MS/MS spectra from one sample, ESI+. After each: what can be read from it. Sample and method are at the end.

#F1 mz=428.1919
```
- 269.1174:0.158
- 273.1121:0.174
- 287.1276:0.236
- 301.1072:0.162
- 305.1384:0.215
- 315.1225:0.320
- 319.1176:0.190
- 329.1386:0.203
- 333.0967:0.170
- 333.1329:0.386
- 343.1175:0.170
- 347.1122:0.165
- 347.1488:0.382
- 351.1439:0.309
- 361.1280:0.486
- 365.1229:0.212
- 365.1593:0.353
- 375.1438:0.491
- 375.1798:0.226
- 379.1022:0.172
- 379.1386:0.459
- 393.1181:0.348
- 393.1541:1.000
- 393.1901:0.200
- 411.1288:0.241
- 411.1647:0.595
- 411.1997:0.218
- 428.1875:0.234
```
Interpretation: Likely formula C20H26O9 ([M+NH4]+, ion C20H30NO9+). Confidence 0.95. RT 334 s.
Assigned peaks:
428.1875 precursor
411.1647 C20H27O9+ loss of NH3
393.1541 C20H25O8+ loss of H2O + NH3
379.1386 C19H23O8+ loss of CH7NO
375.1438 C20H23O7+ loss of 2 H2O + NH3
365.1593 C19H25O7+ loss of CH5NO2
365.1229 C18H21O8+ loss of C2H9NO
361.1280 C19H21O7+ loss of CH9NO2
351.1439 C18H23O7+ loss of C2H7NO2
347.1488 C19H23O6+ loss of CH7NO3
347.1122 C18H19O7+ loss of C2H11NO2
343.1175 C19H19O6+ loss of CH11NO3
333.1329 C18H21O6+ loss of C2H9NO3
333.0967 C17H17O7+ loss of C3H13NO2
329.1386 C19H21O5+ loss of CH9NO4
319.1176 C17H19O6+
315.1225 C18H19O5+
305.1384 C17H21O5+
301.1072 C17H17O5+
287.1276 C17H19O4+
269.1174 C17H17O3+

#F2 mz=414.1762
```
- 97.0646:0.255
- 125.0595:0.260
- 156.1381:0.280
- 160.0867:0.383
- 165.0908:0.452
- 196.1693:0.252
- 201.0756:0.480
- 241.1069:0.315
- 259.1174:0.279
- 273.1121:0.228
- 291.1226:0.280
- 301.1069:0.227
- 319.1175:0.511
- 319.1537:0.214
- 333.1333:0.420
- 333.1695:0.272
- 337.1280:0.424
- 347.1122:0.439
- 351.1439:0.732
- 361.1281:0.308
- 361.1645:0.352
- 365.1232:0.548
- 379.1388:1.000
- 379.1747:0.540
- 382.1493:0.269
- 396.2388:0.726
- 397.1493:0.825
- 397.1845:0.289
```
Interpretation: The ion is C19H28NO9+. Confidence 0.98. RT 335 s.
Assigned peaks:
397.1493 C19H25O9+ loss of NH3
382.1493 C18H24NO8+ loss of CH4O
379.1388 C19H23O8+ loss of H2O + NH3
365.1232 C18H21O8+ loss of CH7NO
361.1281 C19H21O7+ loss of 2 H2O + NH3
351.1439 C18H23O7+ loss of CH5NO2
347.1122 C18H19O7+ loss of CH9NO2
337.1280 C17H21O7+ loss of C2H7NO2
333.1333 C18H21O6+ loss of CH7NO3
319.1537 C18H23O5+ loss of CH5NO4
319.1175 C17H19O6+ loss of C2H9NO3
301.1069 C17H17O5+
291.1226 C16H19O5+
273.1121 C16H17O4+
259.1174 C12H19O6+
241.1069 C12H17O5+
201.0756 C9H13O5+
196.1693 C12H22NO+
165.0908 C10H13O2+
156.1381 C9H18NO+
125.0595 C7H9O2+
97.0646 C6H9O+

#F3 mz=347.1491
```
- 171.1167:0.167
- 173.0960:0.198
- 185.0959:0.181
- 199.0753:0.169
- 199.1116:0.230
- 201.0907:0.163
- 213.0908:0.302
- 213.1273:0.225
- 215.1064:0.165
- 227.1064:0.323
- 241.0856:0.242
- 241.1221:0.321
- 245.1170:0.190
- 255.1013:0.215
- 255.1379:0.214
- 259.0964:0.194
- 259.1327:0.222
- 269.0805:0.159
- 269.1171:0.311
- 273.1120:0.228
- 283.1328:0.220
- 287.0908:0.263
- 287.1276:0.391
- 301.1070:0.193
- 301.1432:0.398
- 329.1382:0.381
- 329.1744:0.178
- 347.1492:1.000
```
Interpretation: The ion is C19H23O6+. Confidence 1.00. RT 336 s.
Assigned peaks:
347.1492 precursor
329.1382 C19H21O5+ loss of H2O
301.1432 C18H21O4+ loss of CH2O2
301.1070 C17H17O5+ loss of C2H6O
287.1276 C17H19O4+ loss of C2H4O2
287.0908 C16H15O5+ loss of C3H8O
283.1328 C18H19O3+ loss of CH2O2 + H2O
273.1120 C16H17O4+ loss of C3H6O2
269.1171 C17H17O3+ loss of C2H6O3
269.0805 C16H13O4+ loss of C3H10O2
259.1327 C16H19O3+ loss of C3H4O3
259.0964 C15H15O4+ loss of C4H8O2
255.1379 C17H19O2+ loss of C2H4O4
255.1013 C16H15O3+ loss of C3H8O3
245.1170 C15H17O3+
241.1221 C16H17O2+
241.0856 C15H13O3+
227.1064 C15H15O2+
215.1064 C14H15O2+
213.1273 C15H17O+
213.0908 C14H13O2+
201.0907 C13H13O2+
199.1116 C14H15O+
199.0753 C13H11O2+
185.0959 C13H13O+
173.0960 C12H13O+
171.1167 C13H15+

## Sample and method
Acquired on: Orbitrap Fusion Lumos
Preparation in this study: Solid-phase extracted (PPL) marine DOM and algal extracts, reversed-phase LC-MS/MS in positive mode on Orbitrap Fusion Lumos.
Study design: Interlaboratory comparison of LC-MS analysis of marine dissolved organic matter and algal (Synechococcus) extracts. Samples are algal extract (A), marine DOM matrix (M) and mixtures of the two at different ratios, run in replicates alongside blanks and a QC mix.
Material: marine dissolved organic matter
Method: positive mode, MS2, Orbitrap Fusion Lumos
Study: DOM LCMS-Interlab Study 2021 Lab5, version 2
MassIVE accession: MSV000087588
